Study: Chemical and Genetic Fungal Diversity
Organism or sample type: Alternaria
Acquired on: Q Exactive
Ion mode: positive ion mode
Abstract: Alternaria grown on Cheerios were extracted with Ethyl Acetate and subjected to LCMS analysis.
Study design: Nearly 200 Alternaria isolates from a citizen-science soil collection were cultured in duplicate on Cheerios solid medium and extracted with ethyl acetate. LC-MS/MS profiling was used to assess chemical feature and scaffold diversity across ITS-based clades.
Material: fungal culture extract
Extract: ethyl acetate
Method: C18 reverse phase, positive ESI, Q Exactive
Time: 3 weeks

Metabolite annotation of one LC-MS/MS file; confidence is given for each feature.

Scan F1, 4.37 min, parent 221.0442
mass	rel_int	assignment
177.054	100	C10H9O3+
221.044	42	C11H9O5+ precursor
149.059	15	C9H9O2+
175.039	7	C10H7O3+
178.058	7
147.044	6	C9H7O2+
107.049	6	C7H7O+
121.065	5	C8H9O+
131.049	4	C9H7O+
137.060	4
135.044	2
203.070	2
175.075	2
192.073	2
Result: Composition C11H9O5+; not identified further. (p = 1.00)

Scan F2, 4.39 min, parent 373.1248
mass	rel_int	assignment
373.125	100	C18H22NaO7+ precursor
313.104	67	C16H18NaO5+
314.108	7
329.136	6	C17H22NaO5+
191.031	2
269.115	1
148.060	1
198.149	1
302.103	1
354.170	1
62.060	1
354.131	1
86.096	1
284.090	1
Result: Likely formula C18H22O7 ([M+Na]+, ion C18H22NaO7+). (p = 1.00).
Possible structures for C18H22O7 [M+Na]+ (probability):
  Alterchromanone A, CC(=O)OC(C)CCCC1CC(=O)c2c(CC(=O)O)cc(O)cc2O1 (0.09)
  CC(=O)OC1CCCC(C)OC(=O)Cc2cc(O)cc(O)c2C(=O)C1 (in silico) (0.04)
  other (0.87)

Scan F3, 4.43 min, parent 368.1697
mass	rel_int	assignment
291.122	100	C16H19O5+
123.080	57	C8H11O+
95.085	39	C7H11+
195.029	28	C9H7O5+
193.049	26	C10H9O4+
169.049	19	C8H9O4+
167.034	18	C8H7O4+
81.070	17	C6H9+
273.112	16	C16H17O4+
292.126	11
123.044	11	C7H7O2+
141.091	10	C8H13O2+
81.033	9	C5H5O+
205.049	8	C11H9O4+
Result: Likely formula C18H22O7 ([M+NH4]+, ion C18H26NO7+). (p = 1.00).
Possible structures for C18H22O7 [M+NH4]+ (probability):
  CC(=O)OC1CCCC(C)OC(=O)Cc2cc(O)cc(O)c2C(=O)C1 (in silico) (0.15)
  Alterchromanone A, CC(=O)OC(C)CCCC1CC(=O)c2c(CC(=O)O)cc(O)cc2O1 (0.06)
  other (0.79)

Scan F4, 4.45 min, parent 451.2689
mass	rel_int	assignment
93.070	100	C7H9+
81.070	82	C6H9+
95.085	80	C7H11+
107.085	78	C8H11+
415.247	72	C25H35O5+
161.132	63	C12H17+
105.070	62	C8H9+
133.101	61	C10H13+
119.085	58	C9H11+
135.117	57	C10H15+
85.065	55	C5H9O+
121.101	53
451.271	50	C25H39O7+ precursor
433.259	45	C25H37O6+
Result: Best ion formula, uncertain: C25H39O7+. (p = 0.88)

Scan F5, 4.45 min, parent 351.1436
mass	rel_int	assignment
123.080	100	C8H11O+
95.085	99	C7H11+
291.122	51	C16H19O5+
193.049	35	C10H9O4+
81.070	35	C6H9+
167.034	35	C8H7O4+
195.029	33	C9H7O5+
273.112	30	C16H17O4+
169.049	24	C8H9O4+
123.044	23	C7H7O2+
347.080	20
81.033	16	C5H5O+
67.054	16	C5H7+
277.070	13	C14H13O6+
Result: Likely formula C18H22O7 ([M+H]+, ion C18H23O7+). (p = 0.98).
Possible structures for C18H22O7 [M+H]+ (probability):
  Alterchromanone A, CC(=O)OC(C)CCCC1CC(=O)c2c(CC(=O)O)cc(O)cc2O1 (0.10)
  CC(=O)OC1CCCC(C)OC(=O)Cc2cc(O)cc(O)c2C(=O)C1 (in silico) (0.08)
  other (0.82)

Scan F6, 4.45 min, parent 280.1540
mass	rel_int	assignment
115.075	100	C6H11O2+
164.070	90	C9H10NO2+
59.049	86	C3H7O+
262.143	38	C15H20NO3+
161.081	24	C7H13O4+
248.128	24	C14H18NO3+
55.055	10	C4H7+
136.076	9	C8H10NO+
280.154	5	C15H22NO4+ precursor
95.085	5	C7H11+
120.081	5	C8H10N+
81.070	5	C6H9+
165.074	4
178.086	4	C10H12NO2+
Result: Composition C15H22NO4+; not identified further. (p = 1.00)

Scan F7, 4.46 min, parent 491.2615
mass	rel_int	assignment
429.261	100	C24H38NaO5+
473.250	92	C25H38NaO7+
491.260	52	C25H40NaO8+ precursor
411.250	19	C24H36NaO4+
399.250	17	C23H36NaO4+
430.264	16
474.254	15
355.224	12	C21H32NaO3+
455.238	7
95.085	4	C7H11+
412.254	3
347.150	3
123.080	3
400.253	2
Result: Likely formula C25H40O8 ([M+Na]+, ion C25H40NaO8+). (p = 0.99)

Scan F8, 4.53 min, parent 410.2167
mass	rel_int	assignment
59.049	100	C3H7O+
115.075	83	C6H11O2+
204.138	78	C13H18NO+
294.133	69	C15H20NO5+
392.206	47	C21H30NO6+
248.128	17	C14H18NO3+
161.081	13	C7H13O4+
250.144	13	C14H20NO3+
378.191	13	C20H28NO6+
55.055	11	C4H7+
339.083	11
295.137	7
410.216	7	C21H32NO7+ precursor
393.209	7
Result: Likely formula C21H31NO7 ([M+H]+, ion C21H32NO7+). (p = 0.82)

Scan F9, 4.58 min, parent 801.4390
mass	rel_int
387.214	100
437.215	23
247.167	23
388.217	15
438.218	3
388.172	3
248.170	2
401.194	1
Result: No confident match or formula.

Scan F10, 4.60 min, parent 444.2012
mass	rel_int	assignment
59.049	100	C3H7O+
115.075	86	C6H11O2+
328.117	69	C18H18NO5+
426.191	41	C24H28NO6+
404.137	26
232.133	25	C14H18NO2+
256.133	24	C16H18NO2+
300.123	21	C17H18NO4+
204.102	16	C12H14NO2+
218.117	15	C13H16NO2+
161.081	14	C7H13O4+
417.238	14
86.096	12	C5H12N+
55.055	11	C4H7+
Result: Best ion formula, uncertain: C24H30NO7+. (p = 0.79)

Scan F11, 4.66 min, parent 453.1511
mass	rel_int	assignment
453.151	100	C23H26NaO8+ precursor
409.161	12	C22H26NaO6+
163.036	3	C7H8NaO3+
313.104	3	C16H18NaO5+
285.109	3	C15H18NaO4+
233.042	3	C10H10NaO5+
243.099	2	C13H16NaO3+
294.169	2
95.085	2	C7H11+
410.164	2
81.070	2	C6H9+
93.070	2	C7H9+
123.117	1	C9H15+
191.032	1	C8H8NaO4+
Result: Likely formula C23H26O8 ([M+Na]+, ion C23H26NaO8+). (p = 0.98)

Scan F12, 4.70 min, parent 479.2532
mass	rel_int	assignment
479.252	100	C28H35N2O5+ precursor
451.221	25	C26H31N2O5+
232.133	18	C14H18NO2+
204.102	17	C12H14NO2+
218.117	16	C13H16NO2+
120.081	14	C8H10N+
166.086	9	C9H12NO2+
116.070	8	C5H10NO2+
105.070	7	C8H9+
146.060	6	C9H8NO+
205.085	6	C12H13O3+
234.120	6
206.089	5
233.116	5	C14H17O3+
Result: Best ion formula, uncertain: C28H35N2O5+. (p = 0.83)

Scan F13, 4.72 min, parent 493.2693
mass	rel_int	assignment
493.269	100	C29H37N2O5+ precursor
232.133	62	C14H18NO2+
204.102	47	C12H14NO2+
465.237	20	C27H33N2O5+
120.081	10	C8H10N+
146.060	6	C9H8NO+
203.094	6
233.136	5
166.086	5	C9H12NO2+
205.105	3
464.230	3
466.241	3
69.070	3	C5H9+
346.162	2
Result: Likely formula C29H36N2O5 ([M+H]+, ion C29H37N2O5+). (p = 0.84)

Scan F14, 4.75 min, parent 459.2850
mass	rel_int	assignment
459.285	100	C26H39N2O5+ precursor
232.133	60	C14H18NO2+
204.102	38	C12H14NO2+
431.253	16	C24H35N2O5+
86.096	7	C5H12N+
233.136	6
203.094	5
132.102	3	C6H14NO2+
69.070	3	C5H9+
205.105	3
432.257	3
430.246	2
74.024	2
130.086	2
Result: Best ion formula, uncertain: C26H39N2O5+. (p = 0.51)

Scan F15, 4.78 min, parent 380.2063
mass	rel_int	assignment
59.049	100	C3H7O+
115.075	86	C6H11O2+
220.133	78	C13H18NO2+
264.123	54	C14H18NO4+
362.196	50	C20H28NO5+
202.122	40	C13H16NO+
246.112	18	C14H16NO3+
161.081	14	C7H13O4+
348.180	13	C19H26NO5+
55.054	11	C4H7+
174.128	8	C12H16N+
363.198	8
221.136	7
236.128	6	C13H18NO3+
Result: Composition C20H30NO6+; not identified further. (p = 0.99)

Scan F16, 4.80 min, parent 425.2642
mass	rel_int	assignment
220.133	100	C13H18NO2+
362.196	77	C20H28NO5+
115.075	72	C6H11O2+
264.123	54	C14H18NO4+
59.049	52	C3H7O+
380.206	45	C20H30NO6+
202.122	31	C13H16NO+
348.180	28	C19H26NO5+
161.081	15	C7H13O4+
246.112	13
363.199	11
221.136	10
55.054	7	C4H7+
381.209	7
Result: Best ion formula, uncertain: C22H37N2O6+. Another ion of the same compound would help confirm this. (p = 0.55)

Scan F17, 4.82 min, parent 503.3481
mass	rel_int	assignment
424.284	100	C27H38NO3+
140.071	29	C7H10NO2+
390.152	25
439.245	21
191.068	20
471.272	17
396.289	16	C26H38NO2+
425.288	14
159.117	13	C12H15+
300.195	12	C19H26NO2+
194.081	11	C10H12NO3+
95.085	10	C7H11+
59.049	10	C3H7O+
107.086	10	C8H11+
Result: Composition C29H47N2O5+; not identified further. (p = 0.94)

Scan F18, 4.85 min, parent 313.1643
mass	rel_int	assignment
137.060	100	C8H9O2+
115.075	47	C6H11O2+
193.122	45	C12H17O2+
59.049	42	C3H7O+
165.054	35	C9H9O3+
221.117	25	C13H17O3+
109.065	24	C7H9O+
253.143	22	C14H21O4+
249.112	17	C14H17O4+
127.075	14	C7H11O2+
263.128	13	C15H19O4+
161.081	11	C7H13O4+
236.164	9
194.154	8
Result: Likely formula C16H24O6 ([M+H]+, ion C16H25O6+). (p = 0.98).
Possible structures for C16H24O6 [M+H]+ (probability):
  Murranofuran A, CCC(C)(C(=O)OC)C(=O)C1=COC(OC)C1C(C)C(C)=O (0.35)
  other (0.65)

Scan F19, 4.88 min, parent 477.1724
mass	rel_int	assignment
477.172	100	C22H30NaO10+ precursor
245.063	55	C8H14NaO7+
233.117	31	C14H17O3+
205.086	13	C12H13O3+
255.099	12	C14H16NaO3+
459.283	5
173.096	5	C12H13O+
243.047	5	C8H12NaO7+
86.096	4
133.065	3	C9H9O+
215.106	3	C14H15O2+
246.066	3
93.070	2	C7H9+
234.120	2
Result: Likely formula C22H30O10 ([M+Na]+, ion C22H30NaO10+). (p = 0.97)

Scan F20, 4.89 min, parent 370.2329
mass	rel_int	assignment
211.144	100	C11H19N2O2+
143.081	62	C6H11N2O2+
57.070	41	C4H9+
86.096	40	C5H12N+
240.138	16	C16H18NO+
239.139	15	C12H19N2O3+
147.065	14	C6H11O4+
351.260	13
324.228	12	C17H30N3O3+
129.055	10	C6H9O3+
286.143	10
212.147	8
352.189	7
95.086	7	C7H11+
Result: Best ion formula, uncertain: C18H32N3O5+. (p = 0.83)

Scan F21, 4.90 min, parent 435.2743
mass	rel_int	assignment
399.253	100	C25H35O4+
381.242	53	C25H33O3+
417.269	43
127.075	32	C7H11O2+
187.148	29	C14H19+
119.085	26	C9H11+
95.085	26	C7H11+
81.070	26	C6H9+
325.216	24	C22H29O2+
93.070	22	C7H9+
121.101	22
107.085	22	C8H11+
305.222	21
137.096	20	C9H13O+
Result: Composition C25H39O6+; not identified further. (p = 0.99)

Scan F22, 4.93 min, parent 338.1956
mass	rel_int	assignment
57.070	100	C4H9+
99.080	44	C6H11O+
338.196	31	C18H28NO5+ precursor
254.138	24	C13H20NO4+
180.065	19	C9H10NO3+
81.070	19	C6H9+
95.085	13	C7H11+
85.065	11	C5H9O+
240.966	8
208.133	7	C12H18NO2+
100.084	7
236.128	6	C13H18NO3+
201.127	4
226.951	3
Result: Likely formula C18H27NO5 ([M+H]+, ion C18H28NO5+). (p = 0.92)

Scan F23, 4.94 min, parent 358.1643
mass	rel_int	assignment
286.107	100	C16H16NO4+
268.096	56	C16H14NO3+
287.110	10
269.100	5
358.164	5	C20H24NO5+ precursor
184.039	3
340.154	3
245.117	3
258.112	2
221.117	2
120.044	2
62.060	2
95.085	2
81.070	2
Result: Composition C20H24NO5+; not identified further. (p = 0.98)

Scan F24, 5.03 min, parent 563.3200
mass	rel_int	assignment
401.268	100	C25H37O4+
83.049	38	C5H7O+
165.127	23	C11H17O+
383.258	20	C25H35O3+
133.101	17	C10H13+
402.272	13
95.085	13	C7H11+
135.117	12	C10H15+
121.101	12
81.070	11	C6H9+
107.085	11	C8H11+
365.247	11	C25H33O2+
109.065	10	C7H9O+
147.117	9	C11H15+
Result: Likely formula C31H46O9 ([M+H]+, ion C31H47O9+). (p = 0.91)

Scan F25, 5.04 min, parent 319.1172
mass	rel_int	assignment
95.085	100	C7H11+
123.080	75	C8H11O+
205.013	60
81.070	48	C6H9+
81.033	32	C5H5O+
233.044	27	C12H9O5+
319.117	26	C17H19O6+ precursor
223.023	21	C10H7O6+
221.044	20	C11H9O5+
272.081	20
179.034	20	C9H7O4+
301.108	19
197.044	19	C9H9O5+
67.054	14	C5H7+
Result: Composition C17H19O6+; not identified further. (p = 0.90)

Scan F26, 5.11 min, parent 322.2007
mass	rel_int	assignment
57.070	100	C4H9+
192.138	44	C12H18NO+
238.143	18	C13H20NO3+
322.201	17	C18H28NO4+ precursor
85.065	14	C5H9O+
220.133	9	C13H18NO2+
81.070	7	C6H9+
95.085	6	C7H11+
276.196	5	C17H26NO2+
178.086	4	C10H12NO2+
294.206	4
93.070	3
123.080	3
304.191	3
Result: Likely formula C18H27NO4 ([M+H]+, ion C18H28NO4+). (p = 0.84)

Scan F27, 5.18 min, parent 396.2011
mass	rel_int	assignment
59.049	100	C3H7O+
115.075	90	C6H11O2+
280.118	33	C14H18NO5+
180.065	23	C9H10NO3+
161.081	16	C7H13O4+
208.133	12	C12H18NO2+
55.054	11	C4H7+
236.128	7	C13H18NO3+
262.107	7	C14H16NO4+
252.123	7	C13H18NO4+
253.195	6	C19H25+
234.112	4	C13H16NO3+
116.079	3
73.065	3
Result: Likely formula C20H29NO7 ([M+H]+, ion C20H30NO7+). (p = 0.90)

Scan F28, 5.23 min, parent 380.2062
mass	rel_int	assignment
59.049	100	C3H7O+
115.075	89	C6H11O2+
264.123	81	C14H18NO4+
362.196	51	C20H28NO5+
192.138	34	C12H18NO+
236.128	22	C13H18NO3+
161.081	15	C7H13O4+
220.133	11	C13H18NO2+
55.055	10	C4H7+
132.081	8	C9H10N+
265.126	7
363.198	7
348.180	4	C19H26NO5+
91.054	4
Result: Likely formula C20H29NO6 ([M+H]+, ion C20H30NO6+). (p = 0.82)

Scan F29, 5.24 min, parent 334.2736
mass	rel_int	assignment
107.049	100	C7H7O+
334.273	77	C21H36NO2+ precursor
316.263	27	C21H34NO+
176.107	7	C11H14NO+
150.091	6	C9H12NO+
109.101	6	C8H13+
210.221	6	C14H28N+
95.085	5	C7H11+
121.065	5	C8H9O+
108.052	4
83.085	4	C6H11+
173.096	3	C12H13O+
97.101	3	C7H13+
69.070	3	C5H9+
Result: [M+H]+, C21H35NO2, CC(CC)CC(C)C=CCCC(O)C(Cc1ccc(O)cc1)NC, 4-[(E)-3-Hydroxy-8,10-dimethyl-2-(methylamino)dodec-6-enyl]phenol [level 2] Branching and double-bond position are not determined by this spectrum.

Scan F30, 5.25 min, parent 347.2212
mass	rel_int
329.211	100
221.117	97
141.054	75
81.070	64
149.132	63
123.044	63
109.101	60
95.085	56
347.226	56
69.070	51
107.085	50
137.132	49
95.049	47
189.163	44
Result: Not annotated.
